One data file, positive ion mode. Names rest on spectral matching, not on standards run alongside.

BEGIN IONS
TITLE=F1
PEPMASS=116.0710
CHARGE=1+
116.071 24 C5H10NO2+ precursor
101.060 2
98.097 4
79.018 4
72.081 100 C4H10N+ (loss of CO2)
72.028 9
71.069 4
70.066 90 C4H8N+ (loss of CH2O2)
56.965 4
55.055 9 C4H7+ (loss of CH3NO2)
END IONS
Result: Composition C5H10NO2+; not identified further. Possibly formed in the source. Estimated probability 1.00. Retention 16 s.

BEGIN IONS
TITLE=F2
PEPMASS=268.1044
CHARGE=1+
268.104 5 C10H14N5O4+ precursor
251.151 5
223.156 5
156.077 9 C6H10N3O2+ (loss of C4H4N2O2)
153.061 4
152.057 70 C5H6N5O+ (loss of C5H8O3)
138.067 2
138.050 3
137.047 54 C5H5N4O+ (loss of C5H9NO3)
136.063 100 C5H6N5+ (loss of C5H8O4)
132.103 6
122.072 7 C6H8N3+ (loss of C4H6N2O4)
117.055 3
110.072 48 C5H8N3+ (loss of C5H6N2O4)
86.097 9
END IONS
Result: Likely formula C10H13N5O4 ([M+H]+, ion C10H14N5O4+). Likely class: Purine nucleosides. Estimated probability 0.99. Retention 22 s.
Possible structures for C10H13N5O4 [M+H]+ (probability): 2'-Deoxyguanosine, N=c1nc(O)c2ncn(C3CC(O)C(CO)O3)c2[nH]1 0.14; other 0.86

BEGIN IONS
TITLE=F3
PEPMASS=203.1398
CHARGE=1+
203.140 2 C9H19N2O3+ precursor
179.991 4
158.129 7
144.066 6 C6H10NO3+ (loss of C3H9N)
138.056 14
134.082 5 C5H12NO3+ (loss of C4H7N)
126.056 9 C6H8NO2+ (loss of C3H11NO)
116.071 2
98.060 2
87.100 6
86.097 100 C5H12N+ (loss of C4H7NO3)
84.081 4
84.045 5 C4H6NO+ (loss of C5H13NO2)
72.081 3
71.061 2
71.050 2
70.066 2
69.070 3
60.045 4
END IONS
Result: Likely formula C9H18N2O3 ([M+H]+, ion C9H19N2O3+). Likely class: Carboxylic acids and derivatives. Estimated probability 0.97. Retention 24 s.

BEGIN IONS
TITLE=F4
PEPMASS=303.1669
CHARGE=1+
229.119 5 C10H17N2O4+ (loss of C2H6N2O)
205.083 6 C7H13N2O5+ (loss of C5H10N2)
191.067 6 C6H11N2O5+ (loss of C6H12N2)
187.109 7 C8H15N2O3+ (loss of C4H8N2O2)
187.072 12 C7H11N2O4+ (loss of C5H12N2O)
186.088 5 C7H12N3O3+ (loss of C5H11NO2)
183.114 5 C9H15N2O2+ (loss of C3H8N2O3)
171.150 7 C9H19N2O+ (loss of C3H4N2O4)
171.113 19 C8H15N2O2+ (loss of C4H8N2O3)
159.077 15 C6H11N2O3+ (loss of C6H12N2O2)
156.077 6 C6H10N3O2+ (loss of C6H13NO3)
148.061 5 C5H10NO4+ (loss of C7H13N3O)
143.119 55 C7H15N2O+ (loss of C5H8N2O4)
141.067 15 C6H9N2O2+ (loss of C6H14N2O3)
133.061 53 C4H9N2O3+ (loss of C8H14N2O2)
130.087 4 C6H12NO2+ (loss of C6H11N3O3)
130.051 5 C5H8NO3+ (loss of C7H15N3O2)
129.103 19 C6H13N2O+ (loss of C6H10N2O4)
118.087 8 C5H12NO2+ (loss of C7H11N3O3)
110.072 6 C5H8N3+ (loss of C7H15NO5)
102.055 9 C4H8NO2+
87.056 13 C3H7N2O+
86.097 100 C5H12N+
84.081 9 C5H10N+
84.045 8 C4H6NO+
75.056 5 C2H7N2O+
72.081 69 C4H10N+
70.066 8 C4H8N+
END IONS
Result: Likely formula C12H22N4O5 ([M+H]+, ion C12H23N4O5+). Likely class: Polypeptides. Estimated probability 1.00. Retention 24 s.

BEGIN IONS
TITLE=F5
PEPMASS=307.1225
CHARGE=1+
307.124 5 C14H19N4O2S+ precursor
230.075 14
229.071 42
188.075 15 C8H14NO2S+ (loss of C6H5N3)
185.045 5
183.030 21
173.129 19
170.064 9 C8H12NOS+ (loss of C6H7N3O)
165.086 8
164.082 100 C8H10N3O+ (loss of C6H9NOS)
157.014 7
155.034 8
150.059 7 C5H12NO2S+ (loss of C9H7N3)
144.048 38 C6H10NOS+ (loss of C8H9N3O)
139.003 5
131.082 5 C5H11N2O2+ (loss of C9H8N2S)
122.072 61 C6H8N3+ (loss of C8H11NO2S)
113.071 5 C5H9N2O+ (loss of C9H10N2OS)
111.044 13 C6H7O2+ (loss of C8H12N4S)
110.072 6 C5H8N3+ (loss of C9H11NO2S)
86.097 17 C5H12N+
84.081 6 C5H10N+
84.045 5 C4H6NO+
74.060 5 C3H8NO+
72.081 12 C4H10N+
70.066 5 C4H8N+
60.081 5 C3H10N+
60.045 5 C2H6NO+
END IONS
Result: Likely formula C14H19N4O2S ([M]+, ion C14H19N4O2S+). Likely class: Diazines. Estimated probability 0.93. Retention 26 s.
Possible structures for C14H19N4O2S [M]+ (probability): CC(=O)Nc1nc(C)ncc1C[n+]1csc(CCO)c1C (in silico) 0.20; CC(=O)OCCc1sc[n+](Cc2cnc(C)nc2N)c1C 0.07; other 0.73

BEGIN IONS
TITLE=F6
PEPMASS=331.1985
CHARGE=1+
219.098 8 C8H15N2O5+ (loss of C6H12N2)
199.145 15 C10H19N2O2+ (loss of C4H8N2O3)
185.129 18 C9H17N2O2+ (loss of C5H10N2O3)
173.129 13 C8H17N2O2+ (loss of C6H10N2O3)
171.150 37 C9H19N2O+ (loss of C5H8N2O4)
171.113 7 C8H15N2O2+ (loss of C6H12N2O3)
171.066 7 C8H11O4+ (loss of C6H16N4O)
157.134 48 C8H17N2O+ (loss of C6H10N2O4)
148.061 12 C5H10NO4+ (loss of C9H17N3O)
147.113 15 C6H15N2O2+ (loss of C8H12N2O3)
147.077 75 C5H11N2O3+ (loss of C9H16N2O2)
143.118 12 C7H15N2O+ (loss of C7H12N2O4)
136.063 7
133.061 9 C4H9N2O3+ (loss of C10H18N2O2)
130.087 13 C6H12NO2+
130.051 51 C5H8NO3+
129.103 24 C6H13N2O+
125.071 7 C6H9N2O+
116.071 9 C5H10NO2+
101.071 7 C4H9N2O+
86.097 100 C5H12N+
85.029 13 C4H5O2+
84.081 29 C5H10N+
84.045 16 C4H6NO+
74.060 9 C3H8NO+
72.081 77 C4H10N+
70.066 14 C4H8N+
60.045 7 C2H6NO+
END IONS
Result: Likely formula C14H26N4O5 ([M+H]+, ion C14H27N4O5+). Estimated probability 0.96. Retention 27 s.
Possible structures for C14H26N4O5 [M+H]+ (probability): Ala-Leu-Gln, CC(C)CC(NC(=O)C(C)N)C(=O)NC(CCC(N)=O)C(=O)O 0.10; Ile-Ala-Gln, CCC(C)C(N)C(=O)NC(C)C(=O)NC(CCC(N)=O)C(=O)O 0.06; Leu-Ala-Gln, CC(C)CC(N)C(=O)NC(C)C(=O)NC(CCC(N)=O)C(=O)O 0.05; Ala-Ile-Gln, CCC(C)C(NC(=O)C(C)N)C(=O)NC(CCC(N)=O)C(=O)O 0.05; other 0.74

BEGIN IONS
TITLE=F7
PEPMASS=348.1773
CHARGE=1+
235.093 12 C8H15N2O6+ (loss of C6H11NO)
229.119 3
217.082 5 C8H13N2O5+ (loss of C6H13NO2)
215.140 21 C10H19N2O3+ (loss of C4H7NO4)
201.124 11 C9H17N2O3+ (loss of C5H9NO4)
188.148 11
187.145 100 C9H19N2O2+ (loss of C5H7NO5)
173.129 16 C8H17N2O2+ (loss of C6H9NO5)
148.061 8 C5H10NO4+
147.077 6 C5H11N2O3+
143.118 5 C7H15N2O+
142.123 11 C8H16NO+
132.103 5 C6H14NO2+
130.051 8 C5H8NO3+
129.103 6 C6H13N2O+
127.087 6 C6H11N2O+
118.087 4
110.072 4 C5H8N3+
102.055 4 C4H8NO2+
101.071 18 C4H9N2O+
87.100 5
86.097 73 C5H12N+
84.081 5 C5H10N+
84.045 10 C4H6NO+
74.060 22 C3H8NO+
72.081 24 C4H10N+
70.066 4
56.050 4
END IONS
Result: Likely formula C14H25N3O7 ([M+H]+, ion C14H26N3O7+). Likely class: Polypeptides. Estimated probability 0.98. Retention 27 s.
Possible structures for C14H25N3O7 [M+H]+ (probability): Ile-Thr-Asp, CCC(C)C(N)C(=O)NC(C(=O)NC(CC(=O)O)C(=O)O)C(C)O 0.10; Leu-Thr-Asp, CC(C)CC(N)C(=O)NC(C(=O)NC(CC(=O)O)C(=O)O)C(C)O 0.07; other 0.83

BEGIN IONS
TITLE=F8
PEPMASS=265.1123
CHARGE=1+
150.078 14
144.048 26 C6H10NOS+ (loss of C6H7N3)
123.075 7
122.072 100 C6H8N3+ (loss of C6H9NOS)
120.081 24 C8H10N+ (loss of C4H7N3OS)
81.045 4
END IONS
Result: Composition C12H17N4OS+; not identified further. Likely class: Diazines. Estimated probability 1.00. Retention 29 s.

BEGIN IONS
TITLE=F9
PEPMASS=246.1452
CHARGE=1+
230.104 3
229.119 4
212.093 7
187.109 4
184.098 3
175.109 3
171.113 17 C8H15N2O2+ (loss of C2H5NO2)
166.087 7 C9H12NO2+ (loss of CH8N2O2)
148.061 5 C5H10NO4+ (loss of C5H10N2)
147.113 5 C6H15N2O2+ (loss of C4H5NO2)
144.122 8
143.119 100 C7H15N2O+ (loss of C3H5NO3)
141.103 6 C7H13N2O+ (loss of C3H7NO3)
132.102 4
130.087 5 C6H12NO2+ (loss of C4H8N2O2)
130.051 4
129.103 11 C6H13N2O+ (loss of C4H7NO3)
120.081 9 C8H10N+ (loss of C2H10N2O4)
118.087 13 C5H12NO2+ (loss of C5H8N2O2)
110.072 6 C5H8N3+ (loss of C5H12O4)
87.100 5
87.056 5 C3H7N2O+ (loss of C7H13NO3)
86.097 90 C5H12N+ (loss of C5H8N2O4)
84.081 13 C5H10N+ (loss of C5H10N2O4)
84.045 8 C4H6NO+ (loss of C6H14N2O3)
75.056 4
72.081 37 C4H10N+ (loss of C6H10N2O4)
70.066 19 C4H8N+ (loss of C6H12N2O4)
END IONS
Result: Likely formula C10H19N3O4 ([M+H]+, ion C10H20N3O4+). Likely class: Carboxylic acids and derivatives. Estimated probability 0.99. Retention 32 s.
Possible structures for C10H19N3O4 [M+H]+ (probability): Gly-Leu-Gly, CC(C)CC(NC(=O)CN)C(=O)NCC(=O)O 0.10; Gly-Ile-Gly, CCC(C)C(NC(=O)CN)C(=O)NCC(=O)O 0.06; other 0.84

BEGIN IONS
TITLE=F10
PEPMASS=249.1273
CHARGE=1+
249.127 4 C10H21N2O3S+ precursor
240.055 5
222.044 12
155.118 3 C8H15N2O+ (loss of C2H6O2S)
150.059 23 C5H12NO2S+ (loss of C5H9NO)
137.046 8
133.032 4 C5H9O2S+ (loss of C5H12N2O)
129.103 2
110.072 3
104.053 5 C4H10NS+ (loss of C6H11NO3)
86.097 7 C5H12N+ (loss of C5H9NO3S)
84.081 3 C5H10N+ (loss of C5H11NO3S)
73.085 4
72.081 100 C4H10N+ valine immonium
70.066 5 C4H8N+ (loss of C6H13NO3S)
56.965 3
56.050 2 C3H6N+ (loss of C7H15NO3S)
55.055 6 C4H7+ (loss of C6H14N2O3S)
END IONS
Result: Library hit: NC(C(=O)NC(CCSC)C(=O)O)C(C)C; C10H20N2O3S; [M+H]+. Belongs to Organic acids and derivatives > Carboxylic acids and derivatives. Retention 34 s.

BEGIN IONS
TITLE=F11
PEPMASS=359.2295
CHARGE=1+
247.129 4 C10H19N2O5+ (loss of C6H12N2)
227.176 7 C12H23N2O2+ (loss of C4H8N2O3)
215.139 3
213.160 9 C11H21N2O2+ (loss of C5H10N2O3)
200.185 3
199.181 19 C11H23N2O+ (loss of C5H8N2O4)
187.145 3
185.166 28 C10H21N2O+ (loss of C6H10N2O4)
148.061 5 C5H10NO4+
147.113 4
147.077 12 C5H11N2O3+
140.069 7
133.061 8 C4H9N2O3+
130.087 2
130.050 7 C5H8NO3+
129.103 4
110.072 7 C5H8N3+
87.100 5
87.056 2
86.097 100 C5H12N+
84.081 4
84.045 4
74.060 3
72.081 21 C4H10N+
70.066 10 C4H8N+
69.070 2
END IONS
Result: Likely formula C16H30N4O5 ([M+H]+, ion C16H31N4O5+). Likely class: Polypeptides. Estimated probability 0.98. Retention 36 s.

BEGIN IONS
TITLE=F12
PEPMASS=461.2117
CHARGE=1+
244.080 2
243.104 11
242.100 100 C9H17NNaO5+
224.090 3
215.140 3
201.124 2
201.088 4
153.053 4
147.077 2
112.037 4
102.055 2
86.097 17 C5H12N+
72.081 3
70.066 2
END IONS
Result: Composition C18H34N2NaO10+; not identified further. Estimated probability 0.92. Retention 36 s.

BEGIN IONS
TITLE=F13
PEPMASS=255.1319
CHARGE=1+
255.132 100 C10H20N2NaO4+ precursor
238.071 8
232.928 5
211.106 24 C8H16N2NaO3+ (loss of C2H4O)
196.098 8 C10H14NO3+ (loss of H6NNaO)
186.969 5
175.120 4
163.087 4 C9H11N2O+ (loss of CH9NaO3)
156.077 14
147.056 4
142.048 49 C4H9NNaO3+ (loss of C6H11NO)
140.083 5
139.051 4 C6H7N2O2+ (loss of C4H13NaO2)
138.056 12 C7H8NO2+ (loss of C3H12NNaO2)
130.087 5 C6H12NO2+ (loss of C4H8NNaO2)
129.103 7 C6H13N2O+ (loss of C4H7NaO3)
126.022 6
120.081 10 C8H10N+ (loss of C2H10NNaO4)
116.071 9 C5H10NO2+ (loss of C5H10NNaO2)
110.072 28
86.097 28 C5H12N+ (loss of C5H8NNaO4)
84.960 5
84.081 15 C5H10N+ (loss of C5H10NNaO4)
84.045 5 C4H6NO+ (loss of C6H14NNaO3)
72.081 30 C4H10N+ (loss of C6H10NNaO4)
70.066 22 C4H8N+ (loss of C6H12NNaO4)
69.070 5 C5H9+ (loss of C5H11N2NaO4)
56.050 4 C3H6N+ (loss of C7H14NNaO4)
END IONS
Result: Likely formula C10H20N2O4 ([M+Na]+, ion C10H20N2NaO4+). Likely class: Carboxylic acids and derivatives. Estimated probability 0.92. Retention 37 s.

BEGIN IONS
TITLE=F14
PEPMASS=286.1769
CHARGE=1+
286.177 9 C13H24N3O4+ precursor
244.166 5 C11H22N3O3+ (loss of C2H2O)
215.139 16 C10H19N2O3+ (loss of C3H5NO)
213.161 9 C11H21N2O2+ (loss of C2H3NO2)
206.118 15 C12H16NO2+ (loss of CH8N2O2)
189.124 9 C8H17N2O3+ (loss of C5H7NO)
185.166 26 C10H21N2O+ (loss of C3H3NO3)
183.150 7 C10H19N2O+ (loss of C3H5NO3)
175.120 11
171.150 8 C9H19N2O+ (loss of C4H5NO3)
171.113 6 C8H15N2O2+ (loss of C5H9NO2)
169.098 16 C8H13N2O2+ (loss of C5H11NO2)
162.055 22
147.113 6 C6H15N2O2+ (loss of C7H9NO2)
143.118 29 C7H15N2O+ (loss of C6H9NO3)
141.103 21 C7H13N2O+ (loss of C6H11NO3)
138.056 6 C7H8NO2+ (loss of C6H16N2O2)
130.087 5 C6H12NO2+ (loss of C7H12N2O2)
129.103 10 C6H13N2O+ (loss of C7H11NO3)
120.045 9 C7H6NO+ (loss of C6H18N2O3)
116.071 59 C5H10NO2+ (loss of C8H14N2O2)
110.072 6 C5H8N3+ (loss of C8H16O4)
86.097 67 C5H12N+
84.081 13 C5H10N+
84.045 7 C4H6NO+
74.060 6 C3H8NO+
72.081 69 C4H10N+
70.066 100 C4H8N+
END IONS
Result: Likely formula C13H23N3O4 ([M+H]+, ion C13H24N3O4+). Likely class: Carboxylic acids and derivatives. Estimated probability 0.98. Retention 37 s.
Possible structures for C13H23N3O4 [M+H]+ (probability): Ala-Val-Pro, CC(N)C(=O)NC(C(=O)N1CCCC1C(=O)O)C(C)C 0.30; other 0.70

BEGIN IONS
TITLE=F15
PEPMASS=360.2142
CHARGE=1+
261.145 2
247.129 6 C10H19N2O5+ (loss of C6H11NO)
243.134 3
215.140 5 C10H19N2O3+ (loss of C6H11NO3)
214.164 3
213.160 19 C11H21N2O2+ (loss of C5H9NO4)
199.182 3
187.145 4
186.169 6
185.166 53 C10H21N2O+ (loss of C6H9NO5)
148.061 12 C5H10NO4+
130.051 3
129.103 2
120.066 2
110.072 5 C5H8N3+
102.055 3
87.100 5
86.097 100 C5H12N+
84.045 3
72.081 31 C4H10N+
70.066 6 C4H8N+
69.070 2
END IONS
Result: Likely formula C16H29N3O6 ([M+H]+, ion C16H30N3O6+). Likely class: Polypeptides. Estimated probability 0.96. Retention 38 s.
Possible structures for C16H29N3O6 [M+H]+ (probability): Ile-Val-Glu, CCC(C)C(N)C(=O)NC(C(=O)NC(CCC(=O)O)C(=O)O)C(C)C 0.48; Leu-Val-Glu, CC(C)CC(N)C(=O)NC(C(=O)NC(CCC(=O)O)C(=O)O)C(C)C 0.06; Val-Ile-Glu, CCC(C)C(NC(=O)C(N)C(C)C)C(=O)NC(CCC(=O)O)C(=O)O 0.04; other 0.42

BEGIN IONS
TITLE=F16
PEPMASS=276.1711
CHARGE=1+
276.171 62 C15H22N3O2+ precursor
260.148 18
259.145 100 C15H19N2O2+ (loss of NH3)
232.153 3
231.150 21 C14H19N2O+ (loss of CH3NO)
203.082 9 C11H11N2O2+ (loss of C4H11N)
186.128 6 C13H16N+ (loss of C2H6N2O2)
175.087 23 C10H11N2O+ (loss of C5H11NO)
173.129 3
145.061 9
143.118 3
133.032 5
132.102 16 C6H14NO2+ (loss of C9H8N2)
130.066 6 C9H8N+ (loss of C6H14N2O2)
129.103 11 C6H13N2O+ (loss of C9H9NO)
120.081 27 C8H10N+ (loss of C7H12N2O2)
117.066 10 C4H9N2O2+ (loss of C11H13N)
112.076 7 C6H10NO+ (loss of C9H12N2O)
110.072 3
99.056 7 C4H7N2O+ (loss of C11H15NO)
91.054 14 C7H7+ (loss of C8H15N3O2)
87.100 3
86.097 29 C5H12N+ (loss of C10H10N2O2)
84.081 28 C5H10N+ (loss of C10H12N2O2)
84.045 3
72.081 5 C4H10N+
69.045 4 C3H5N2+
60.045 6 C2H6NO+
END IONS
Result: Composition C15H22N3O2+; not identified further. Likely class: Carboxylic acids and derivatives. Estimated probability 1.00. Retention 40 s.
Possible structures for C15H21N3O2 [M+H]+ (probability): 3-(4-aminobutyl)-6-benzylpiperazine-2,5-dione, NCCCCC1NC(=O)C(Cc2ccccc2)NC1=O 0.41; other 0.59

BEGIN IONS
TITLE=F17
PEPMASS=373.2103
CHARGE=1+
355.264 13
294.146 6 C14H20N3O4+ (loss of C2H9NO2)
260.161 6 C11H22N3O4+ (loss of C5H7NO2)
244.093 6 C9H14N3O5+ (loss of C7H15NO)
226.083 8 C9H12N3O4+ (loss of C7H17NO2)
217.119 8 C9H17N2O4+ (loss of C7H12N2O2)
216.143 7
215.139 47 C10H19N2O3+ (loss of C6H10N2O3)
209.104 7 C9H13N4O2+ (loss of C7H16O4)
200.140 6 C9H18N3O2+ (loss of C7H11NO4)
199.181 10 C11H23N2O+ (loss of C5H6N2O5)
187.109 6 C8H15N2O3+ (loss of C8H14N2O3)
187.072 6 C7H11N2O4+ (loss of C9H18N2O2)
181.061 6 C8H9N2O3+ (loss of C8H20N2O3)
147.113 7 C6H15N2O2+
147.077 25 C5H11N2O3+
143.118 9 C7H15N2O+
132.102 8 C6H14NO2+
130.050 16 C5H8NO3+
129.103 12 C6H13N2O+
110.072 14 C5H8N3+
101.071 8 C4H9N2O+
87.055 11 C3H7N2O+
86.097 100 C5H12N+
84.081 13 C5H10N+
84.045 16 C4H6NO+
72.081 26 C4H10N+
70.066 62 C4H8N+
END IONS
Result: Likely formula C16H28N4O6 ([M+H]+, ion C16H29N4O6+). Estimated probability 0.90. Retention 44 s.

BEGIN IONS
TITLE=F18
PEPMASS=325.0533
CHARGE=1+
296.198 4
283.042 5 C8H15N2O5S2+ (loss of C2H2O)
279.048 9 C9H15N2O4S2+ (loss of CH2O2)
262.080 4
253.153 5
237.037 6 C7H13N2O3S2+ (loss of C3H4O3)
213.124 6
213.049 9
212.065 11
164.038 25 C5H10NO3S+ (loss of C5H7NO3S)
163.026 5
162.022 100 C5H8NO3S+ (loss of C5H9NO3S)
146.027 5 C5H8NO2S+ (loss of C5H9NO4S)
136.076 5
129.103 5
122.028 12 C3H8NO2S+
120.996 7 C3H5O3S+
120.081 7
116.017 10 C4H6NOS+
112.037 5
110.072 11
104.053 9
86.097 13
84.081 6
74.006 5 C2H4NS+
72.081 7
70.065 15
56.050 6
END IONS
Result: Tentative: N,N'-Diacetyl-L-cystine (C10H16N2O6S2, [M+H]+), CC(=O)NC(CSSCC(NC(C)=O)C(=O)O)C(=O)O, or a close isomer. (Organic acids and derivatives > Carboxylic acids and derivatives). Retention 44 s.

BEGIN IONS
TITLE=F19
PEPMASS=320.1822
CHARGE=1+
302.171 15 C13H24N3O5+ (loss of H2O)
243.134 8 C11H19N2O4+ (loss of C2H7NO2)
233.150 12 C10H21N2O4+ (loss of C3H5NO2)
215.139 5 C10H19N2O3+ (loss of C3H7NO3)
197.129 9 C10H17N2O2+ (loss of C3H9NO4)
190.091 4
189.088 65 C7H13N2O4+ (loss of C6H13NO2)
187.145 6 C9H19N2O2+ (loss of C4H7NO4)
173.129 11 C8H17N2O2+ (loss of C5H9NO4)
171.077 10 C7H11N2O3+ (loss of C6H15NO3)
169.134 4 C9H17N2O+ (loss of C4H9NO5)
162.096 5
161.092 64 C6H13N2O3+ (loss of C7H13NO3)
156.077 5 C6H10N3O2+ (loss of C7H16O4)
144.086 5
143.082 69 C6H11N2O2+ (loss of C7H15NO4)
132.103 27 C6H14NO2+ (loss of C7H12N2O4)
116.071 100 C5H10NO2+
110.072 8 C5H8N3+
98.060 26 C5H8NO+
86.097 51 C5H12N+
84.081 6 C5H10N+
84.045 5 C4H6NO+
74.060 30 C3H8NO+
72.081 13 C4H10N+
70.066 17 C4H8N+
60.045 19 C2H6NO+
56.050 5 C3H6N+
END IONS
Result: Likely formula C13H25N3O6 ([M+H]+, ion C13H26N3O6+). Likely class: Carboxylic acids and derivatives. Estimated probability 0.98. Retention 46 s.
Possible structures for C13H25N3O6 [M+H]+ (probability): Ser-Thr-Ile, CCC(C)C(NC(=O)C(NC(=O)C(N)CO)C(C)O)C(=O)O 0.11; Ser-Thr-Leu, CC(C)CC(NC(=O)C(NC(=O)C(N)CO)C(C)O)C(=O)O 0.10; other 0.79

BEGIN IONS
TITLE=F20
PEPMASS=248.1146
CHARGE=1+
248.115 100 C11H14N5O2+ precursor
231.108 1
230.104 14 C11H12N5O+ (loss of H2O)
218.104 1 C10H12N5O+ (loss of CH2O)
217.096 3 C10H11N5O+•
215.081 3 C10H9N5O+•
202.072 1 C9H8N5O+ (loss of C2H6O)
184.970 1
156.077 1 C6H10N3O2+ (loss of C5H4N2)
150.059 1
132.103 1
129.103 2
120.081 2 C8H10N+ (loss of C3H4N4O2)
117.074 2
116.071 11 C5H10NO2+ (loss of C6H4N4)
110.072 4 C5H8N3+ (loss of C6H6N2O2)
106.049 1
104.053 10
90.055 1 C3H8NO2+ (loss of C8H6N4)
87.100 1
86.097 8
84.960 1
84.081 4 C5H10N+ (loss of C6H4N4O2)
84.045 2 C4H6NO+ (loss of C7H8N4O)
72.081 11 C4H10N+ (loss of C7H4N4O2)
70.066 5 C4H8N+ (loss of C7H6N4O2)
61.011 2
56.050 4 C3H6N+ (loss of C8H8N4O2)
END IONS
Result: Tentative composition C11H14N5O2+. Estimated probability 0.54. Retention 51 s.

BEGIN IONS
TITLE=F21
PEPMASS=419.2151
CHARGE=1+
231.098 11 C9H15N2O5+ (loss of C8H16N2O3)
219.134 6 C9H19N2O4+
217.083 28 C8H13N2O5+
203.140 22 C9H19N2O3+
203.104 8 C8H15N2O4+
201.125 13 C9H17N2O3+
189.088 16 C7H13N2O4+
187.145 11 C9H19N2O2+
187.109 9 C8H15N2O3+
175.120 9 C6H15N4O2+
173.129 9 C8H17N2O2+
171.113 6 C8H15N2O2+
171.077 8 C7H11N2O3+
154.050 3
143.118 14 C7H15N2O+
126.055 3
118.087 5 C5H12NO2+
110.072 6 C5H8N3+
104.053 6
102.055 6 C4H8NO2+
101.071 3
87.100 6
86.097 100 C5H12N+
84.081 6 C5H10N+
84.045 7 C4H6NO+
74.060 16 C3H8NO+
72.081 23 C4H10N+
70.066 27 C4H8N+
END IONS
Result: Likely formula C17H30N4O8 ([M+H]+, ion C17H31N4O8+). Estimated probability 0.94. Retention 53 s.

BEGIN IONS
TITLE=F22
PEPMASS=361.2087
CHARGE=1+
343.198 12 C15H27N4O5+ (loss of H2O)
243.135 7 C11H19N2O4+ (loss of C4H10N2O2)
233.150 16 C10H21N2O4+ (loss of C5H8N2O2)
230.114 6 C9H16N3O4+ (loss of C6H13NO2)
215.139 11 C10H19N2O3+ (loss of C5H10N2O3)
212.104 8 C9H14N3O3+ (loss of C6H15NO3)
187.145 13 C9H19N2O2+ (loss of C6H10N2O4)
186.169 7
185.166 12 C10H21N2O+ (loss of C5H8N2O5)
185.093 7 C8H13N2O3+ (loss of C7H16N2O3)
184.109 10 C8H14N3O2+ (loss of C7H15NO4)
147.077 5 C5H11N2O3+
140.071 12 C7H10NO2+
132.103 29 C6H14NO2+
130.051 6 C5H8NO3+
129.103 5 C6H13N2O+
110.072 6 C5H8N3+
102.055 6 C4H8NO2+
101.071 5 C4H9N2O+
87.100 7
86.097 100 C5H12N+
84.081 6 C5H10N+
84.045 12 C4H6NO+
83.061 7 C4H7N2+
74.060 27 C3H8NO+
72.081 33 C4H10N+
70.066 5 C4H8N+
56.050 5 C3H6N+
END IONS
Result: Likely formula C15H28N4O6 ([M+H]+, ion C15H29N4O6+). Estimated probability 0.98. Retention 57 s.

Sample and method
Organism or sample type: Mus musculus
Acquired on: Q Exactive
Study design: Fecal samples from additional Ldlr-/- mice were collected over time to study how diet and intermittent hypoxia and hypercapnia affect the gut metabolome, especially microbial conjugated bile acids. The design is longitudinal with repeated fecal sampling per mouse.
Material: feces
Study: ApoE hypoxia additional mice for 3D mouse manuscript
